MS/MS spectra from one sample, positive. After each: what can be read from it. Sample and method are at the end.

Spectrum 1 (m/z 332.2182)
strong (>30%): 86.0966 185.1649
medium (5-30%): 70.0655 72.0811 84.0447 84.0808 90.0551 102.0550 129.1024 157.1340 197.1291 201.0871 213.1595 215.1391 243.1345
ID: Ion C15H30N3O5+, likely [M+H]+ of C15H29N3O5; structure open. Eluted at 0.6 min.
Annotated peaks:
  70.0655 = C4H8N+
  72.0811 = C4H10N+
  84.0447 = C4H6NO+
  84.0808 = C5H10N+
  86.0966 = C5H12N+
  90.0551 = C3H8NO2+
  102.0550 = C4H8NO2+
  129.1024 = C6H13N2O+
  157.1340 = C8H17N2O+
  185.1649 = C10H21N2O+
  197.1291 = C10H17N2O2+
  201.0871 = C8H13N2O4+
  213.1595 = C11H21N2O2+
  215.1391 = C10H19N2O3+
  243.1345 = C11H19N2O4+ (C4H11NO lost)
Possible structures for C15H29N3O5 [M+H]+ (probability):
  Leu-Val-Thr, CC(C)CC(N)C(=O)NC(C(=O)NC(C(=O)O)C(C)O)C(C)C: 0.09
  Val-Leu-Thr, CC(C)CC(NC(=O)C(N)C(C)C)C(=O)NC(C(=O)O)C(C)O: 0.05
  Ile-Val-Thr, CCC(C)C(N)C(=O)NC(C(=O)NC(C(=O)O)C(C)O)C(C)C: 0.04
  not listed: 0.82

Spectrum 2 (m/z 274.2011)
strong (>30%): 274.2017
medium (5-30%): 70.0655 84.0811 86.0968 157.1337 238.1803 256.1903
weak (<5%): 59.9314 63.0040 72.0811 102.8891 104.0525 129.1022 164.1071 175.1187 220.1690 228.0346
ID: Ion C14H28NO4+, likely [M+H]+ of C14H27NO4; structure open. Eluted at 0.6 min.
Annotated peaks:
  70.0655 = C4H8N+
  72.0811 = C4H10N+
  84.0811 = C5H10N+
  86.0968 = C5H12N+
  220.1690 = C14H22NO+ (3 H2O lost)
  238.1803 = C14H24NO2+ (2 H2O lost)
  256.1903 = C14H26NO3+ (H2O lost)
  274.2017 = C14H28NO4+ precursor

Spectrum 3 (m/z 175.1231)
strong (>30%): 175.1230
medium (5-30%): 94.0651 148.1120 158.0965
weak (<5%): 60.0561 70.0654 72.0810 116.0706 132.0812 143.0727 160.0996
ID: Ion C11H15N2+, likely [M+H]+ of C11H14N2; structure open. Eluted at 0.7 min.
Annotated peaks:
  70.0654 = C4H8N+
  72.0810 = C4H10N+
  94.0651 = C6H8N+ (C5H7N lost)
  132.0812 = C9H10N+ (C2H5N lost)
  148.1120 = C10H14N+ (HCN lost)
  158.0965 = C11H12N+ (NH3 lost)
  175.1230 = C11H15N2+ precursor

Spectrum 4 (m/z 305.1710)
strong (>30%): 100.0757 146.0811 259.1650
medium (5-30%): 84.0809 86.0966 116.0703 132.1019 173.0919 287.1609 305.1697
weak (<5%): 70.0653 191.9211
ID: Ion C13H25N2O6+, likely [M+H]+ of C13H24N2O6; structure open. Class: Carboxylic acids and derivatives. Eluted at 0.9 min.
Annotated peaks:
  70.0653 = C4H8N+
  84.0809 = C5H10N+
  86.0966 = C5H12N+
  100.0757 = C5H10NO+
  116.0703 = C5H10NO2+
  132.1019 = C6H14NO2+
  146.0811 = C6H12NO3+
  173.0919 = C7H13N2O3+
  259.1650 = C12H23N2O4+ (CH2O2 lost)
  287.1609 = C13H23N2O5+ (H2O lost)
  305.1697 = C13H25N2O6+ precursor
Possible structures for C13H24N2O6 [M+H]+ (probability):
  CCC(C)C(NC(=O)C(NC(C)C(=O)O)C(C)O)C(=O)O (in silico): 0.05
  CCC(C)C(NC(=O)C(C)NC(C(=O)O)C(C)O)C(=O)O (in silico): 0.05
  not listed: 0.90

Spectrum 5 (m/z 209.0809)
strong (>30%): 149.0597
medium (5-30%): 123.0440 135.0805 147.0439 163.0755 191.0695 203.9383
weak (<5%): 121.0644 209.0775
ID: The ion is C11H13O4+. Eluted at 1.0 min.
Annotated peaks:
  121.0644 = C8H9O+ (C3H4O3 lost)
  123.0440 = C7H7O2+ (C4H6O2 lost)
  135.0805 = C9H11O+ (C2H2O3 lost)
  147.0439 = C9H7O2+ (C2H6O2 lost)
  149.0597 = C9H9O2+ (C2H4O2 lost)
  163.0755 = C10H11O2+ (CH2O2 lost)
  191.0695 = C11H11O3+ (H2O lost)

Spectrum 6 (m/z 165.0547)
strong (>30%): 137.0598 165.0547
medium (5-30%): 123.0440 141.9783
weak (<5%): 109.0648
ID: The ion is C9H9O3+. Eluted at 1.1 min.
Annotated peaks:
  109.0648 = C7H9O+ (C2O2 lost)
  123.0440 = C7H7O2+ (C2H2O lost)
  137.0598 = C8H9O2+ (CO lost)
  165.0547 = C9H9O3+ precursor

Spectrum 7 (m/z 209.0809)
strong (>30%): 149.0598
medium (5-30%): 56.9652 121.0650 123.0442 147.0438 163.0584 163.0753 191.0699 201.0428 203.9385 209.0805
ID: The ion is C11H13O4+. Eluted at 1.9 min.
Annotated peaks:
  121.0650 = C8H9O+ (C3H4O3 lost)
  123.0442 = C7H7O2+ (C4H6O2 lost)
  147.0438 = C9H7O2+ (C2H6O2 lost)
  149.0598 = C9H9O2+ (C2H4O2 lost)
  163.0753 = C10H11O2+ (CH2O2 lost)
  191.0699 = C11H11O3+ (H2O lost)
  209.0805 = C11H13O4+ precursor

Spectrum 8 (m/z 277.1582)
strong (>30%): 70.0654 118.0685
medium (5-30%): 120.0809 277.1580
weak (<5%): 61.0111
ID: Ion C12H25N2O3S+, likely [M+H]+ of C12H24N2O3S; structure open. Class: Carboxylic acids and derivatives. Eluted at 2.0 min.
Annotated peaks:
  61.0111 = C2H5S+
  70.0654 = C4H8N+
  118.0685 = C5H12NS+
  120.0809 = C8H10N+
  277.1580 = C12H25N2O3S+ precursor

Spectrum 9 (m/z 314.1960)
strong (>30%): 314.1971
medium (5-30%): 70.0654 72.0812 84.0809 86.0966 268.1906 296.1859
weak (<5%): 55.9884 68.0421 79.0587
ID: The ion is C16H28NO5+. Eluted at 2.0 min.
Annotated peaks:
  70.0654 = C4H8N+
  72.0812 = C4H10N+
  84.0809 = C5H10N+
  86.0966 = C5H12N+
  268.1906 = C15H26NO3+ (CH2O2 lost)
  296.1859 = C16H26NO4+ (H2O lost)
  314.1971 = C16H28NO5+ precursor

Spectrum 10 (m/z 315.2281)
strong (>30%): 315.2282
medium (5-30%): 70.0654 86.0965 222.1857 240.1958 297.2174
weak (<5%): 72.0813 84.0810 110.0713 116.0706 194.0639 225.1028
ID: Ion C16H31N2O4+, likely [M+H]+ of C16H30N2O4; structure open. Eluted at 2.1 min.
Annotated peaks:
  70.0654 = C4H8N+
  72.0813 = C4H10N+
  84.0810 = C5H10N+
  86.0965 = C5H12N+
  116.0706 = C5H10NO2+
  222.1857 = C14H24NO+ (C2H7NO3 lost)
  240.1958 = C14H26NO2+ (C2H5NO2 lost)
  297.2174 = C16H29N2O3+ (H2O lost)
  315.2282 = C16H31N2O4+ precursor
Possible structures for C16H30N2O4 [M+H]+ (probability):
  CC1NC(CCCCCCCC(=O)NCC(=O)O)CCC1O (in silico): 0.19
  not listed: 0.81

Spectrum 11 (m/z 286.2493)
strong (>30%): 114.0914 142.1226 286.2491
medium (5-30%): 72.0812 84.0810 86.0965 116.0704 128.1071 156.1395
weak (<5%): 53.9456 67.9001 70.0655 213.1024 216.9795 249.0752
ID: The ion is C15H32N3O2+. Eluted at 2.1 min.
Annotated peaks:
  70.0655 = C4H8N+
  72.0812 = C4H10N+
  84.0810 = C5H10N+
  86.0965 = C5H12N+
  114.0914 = C6H12NO+
  116.0704 = C5H10NO2+
  128.1071 = C7H14NO+
  142.1226 = C8H16NO+
  286.2491 = C15H32N3O2+ precursor

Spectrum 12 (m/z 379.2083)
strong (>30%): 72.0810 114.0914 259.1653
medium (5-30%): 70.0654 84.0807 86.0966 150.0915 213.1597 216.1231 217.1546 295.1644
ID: Ion C16H31N2O8+, likely [M+H]+ of C16H30N2O8; structure open. Class: Carboxylic acids and derivatives. Eluted at 2.1 min.
Annotated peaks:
  70.0654 = C4H8N+
  72.0810 = C4H10N+
  84.0807 = C5H10N+
  86.0966 = C5H12N+
  114.0914 = C6H12NO+
  150.0915 = C9H12NO+
  213.1597 = C11H21N2O2+
  216.1231 = C10H18NO4+
  217.1546 = C10H21N2O3+
  259.1653 = C12H23N2O4+
  295.1644 = C15H23N2O4+ (CH8O4 lost)

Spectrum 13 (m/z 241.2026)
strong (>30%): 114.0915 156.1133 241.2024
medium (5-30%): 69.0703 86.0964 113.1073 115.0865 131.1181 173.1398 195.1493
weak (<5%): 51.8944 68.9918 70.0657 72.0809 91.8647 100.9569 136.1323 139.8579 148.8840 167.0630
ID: Ion C12H25N4O+, likely [M+H]+ of C12H24N4O; structure open. Class: Carboxylic acids and derivatives. Eluted at 2.2 min.
Annotated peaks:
  69.0703 = C5H9+
  70.0657 = C4H8N+
  72.0809 = C4H10N+
  86.0964 = C5H12N+
  113.1073 = C6H13N2+
  114.0915 = C6H12NO+
  115.0865 = C5H11N2O+
  131.1181 = C6H15N2O+
  156.1133 = C7H14N3O+ (C5H11N lost)
  173.1398 = C7H17N4O+ (C5H8 lost)
  195.1493 = C11H19N2O+ (CH6N2 lost)
  241.2024 = C12H25N4O+ precursor
Possible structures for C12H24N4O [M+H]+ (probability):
  CC(=O)NCCCCNC(N)=NCC=C(C)C: 0.29
  CC(=O)NCCCCN(CC=C(C)C)C(=N)N: 0.24
  not listed: 0.47

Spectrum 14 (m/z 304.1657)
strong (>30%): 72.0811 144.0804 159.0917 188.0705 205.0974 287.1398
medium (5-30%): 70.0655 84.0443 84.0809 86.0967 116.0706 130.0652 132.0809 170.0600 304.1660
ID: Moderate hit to Val-trp, CC(C)C(N)C(=O)NC(Cc1c[nH]c2ccccc12)C(=O)O; C16H21N3O3 as [M+H]+. The formula is firmer than the structure. Belongs to Organic acids and derivatives / Carboxylic acids and derivatives. Eluted at 2.2 min.
Annotated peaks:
  70.0655 = C4H8N+
  72.0811 = C4H10N+
  84.0443 = C4H6NO+
  84.0809 = C5H10N+
  86.0967 = C5H12N+
  116.0706 = C5H10NO2+
  130.0652 = C9H8N+
  132.0809 = C9H10N+
  144.0804 = C10H10N+
  159.0917 = C10H11N2+
  170.0600 = C11H8NO+
  188.0705 = C11H10NO2+
  205.0974 = C11H13N2O2+ (C5H9NO lost)
  287.1398 = C16H19N2O3+ (NH3 lost)
  304.1660 = C16H22N3O3+ precursor

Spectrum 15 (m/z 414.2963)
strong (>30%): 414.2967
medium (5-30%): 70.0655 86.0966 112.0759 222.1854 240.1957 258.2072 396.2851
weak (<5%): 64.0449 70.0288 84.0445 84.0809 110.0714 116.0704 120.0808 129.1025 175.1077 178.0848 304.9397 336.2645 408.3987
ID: Formula only (level 4): C21H39N3O5, [M+H]+. Eluted at 2.3 min.
Annotated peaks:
  70.0288 = C3H4NO+
  70.0655 = C4H8N+
  84.0445 = C4H6NO+
  84.0809 = C5H10N+
  86.0966 = C5H12N+
  110.0714 = C5H8N3+
  112.0759 = C6H10NO+
  116.0704 = C5H10NO2+
  120.0808 = C8H10N+
  129.1025 = C6H13N2O+
  175.1077 = C7H15N2O3+
  222.1854 = C14H24NO+
  240.1957 = C14H26NO2+
  258.2072 = C14H28NO3+
  336.2645 = C19H34N3O2+ (C2H6O3 lost)
  396.2851 = C21H38N3O4+ (H2O lost)
  414.2967 = C21H40N3O5+ precursor

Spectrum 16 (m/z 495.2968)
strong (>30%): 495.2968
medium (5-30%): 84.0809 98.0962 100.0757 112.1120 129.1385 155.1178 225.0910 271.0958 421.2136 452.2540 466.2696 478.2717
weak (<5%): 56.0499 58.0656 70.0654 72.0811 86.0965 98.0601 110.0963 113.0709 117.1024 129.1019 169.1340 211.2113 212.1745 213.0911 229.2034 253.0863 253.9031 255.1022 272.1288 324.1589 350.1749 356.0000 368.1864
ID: Ion C28H39N4O4+, likely [M+H]+ of C28H38N4O4; structure open. Class: Macrolactams. Eluted at 2.3 min.
Annotated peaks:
  56.0499 = C3H6N+
  58.0656 = C3H8N+
  70.0654 = C4H8N+
  72.0811 = C4H10N+
  84.0809 = C5H10N+
  86.0965 = C5H12N+
  98.0601 = C5H8NO+
  98.0962 = C6H12N+
  100.0757 = C5H10NO+
  110.0963 = C7H12N+
  112.1120 = C7H14N+
  113.0709 = C5H9N2O+
  117.1024 = C5H13N2O+
  129.1019 = C6H13N2O+
  129.1385 = C7H17N2+
  155.1178 = C8H15N2O+
  169.1340 = C9H17N2O+
  213.0911 = C14H13O2+
  225.0910 = C15H13O2+
  253.0863 = C16H13O3+
  255.1022 = C16H15O3+
  271.0958 = C16H15O4+
  272.1288 = C16H18NO3+
  324.1589 = C20H22NO3+
  350.1749 = C22H24NO3+
  368.1864 = C22H26NO4+
  421.2136 = C25H29N2O4+ (C3H10N2 lost)
  452.2540 = C26H34N3O4+ (C2H5N lost)
  466.2696 = C27H36N3O4+ (CH3N lost)
  478.2717 = C28H36N3O4+ (NH3 lost)
  495.2968 = C28H39N4O4+ precursor
Possible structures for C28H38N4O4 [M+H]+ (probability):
  O=C1CC2NCCCNCCCCN(CCCN1)C(=O)CCc1ccc(O)c(c1)Oc1ccc2cc1 (in silico): 0.18
  not listed: 0.82

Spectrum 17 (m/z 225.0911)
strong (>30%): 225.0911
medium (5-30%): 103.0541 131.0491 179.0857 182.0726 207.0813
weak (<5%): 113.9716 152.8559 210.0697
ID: The ion is C15H13O2+. Eluted at 2.3 min.
Annotated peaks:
  103.0541 = C8H7+
  131.0491 = C9H7O+ (C6H6O lost)
  179.0857 = C14H11+ (CH2O2 lost)
  182.0726 = C13H10O+•
  207.0813 = C15H11O+ (H2O lost)
  225.0911 = C15H13O2+ precursor

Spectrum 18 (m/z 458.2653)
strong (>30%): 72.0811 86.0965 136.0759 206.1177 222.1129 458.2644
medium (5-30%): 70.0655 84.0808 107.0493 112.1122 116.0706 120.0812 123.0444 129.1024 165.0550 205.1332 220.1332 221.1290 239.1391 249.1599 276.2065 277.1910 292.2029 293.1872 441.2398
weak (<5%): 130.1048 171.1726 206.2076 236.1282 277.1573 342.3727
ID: Ion C25H36N3O5+, likely [M+H]+ of C25H35N3O5; structure open. Class: Phenols. Eluted at 2.4 min.
Annotated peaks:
  70.0655 = C4H8N+
  72.0811 = C4H10N+
  84.0808 = C5H10N+
  86.0965 = C5H12N+
  107.0493 = C7H7O+
  112.1122 = C7H14N+
  116.0706 = C5H10NO2+
  120.0812 = C8H10N+
  123.0444 = C7H7O2+
  129.1024 = C6H13N2O+
  136.0759 = C8H10NO+
  165.0550 = C9H9O3+
  205.1332 = C12H17N2O+
  206.1177 = C12H16NO2+
  220.1332 = C13H18NO2+
  221.1290 = C12H17N2O2+
  222.1129 = C12H16NO3+
  236.1282 = C13H18NO3+
  239.1391 = C12H19N2O3+
  249.1599 = C14H21N2O2+
  276.2065 = C16H26N3O+
  277.1910 = C16H25N2O2+
  292.2029 = C16H26N3O2+
  441.2398 = C25H33N2O5+ (NH3 lost)
  458.2644 = C25H36N3O5+ precursor
Possible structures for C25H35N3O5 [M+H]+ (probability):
  NCCCCN(CCCNC(=O)CCc1ccc(O)cc1)C(=O)CCc1ccc(O)c(O)c1 (in silico): 0.10
  NCCCCN(CCCNC(=O)CCc1ccc(O)c(O)c1)C(=O)CCc1ccc(O)cc1 (in silico): 0.06
  not listed: 0.84

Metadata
Species: Homo sapiens
Instrument: Q Exactive
Clinical group: rheumatoid arthritis
Treatment: Rox diet
Time: 14 days after diet start
Material: feces
Study: Pilot Data - Human Rheumatoid arthritis
Keywords: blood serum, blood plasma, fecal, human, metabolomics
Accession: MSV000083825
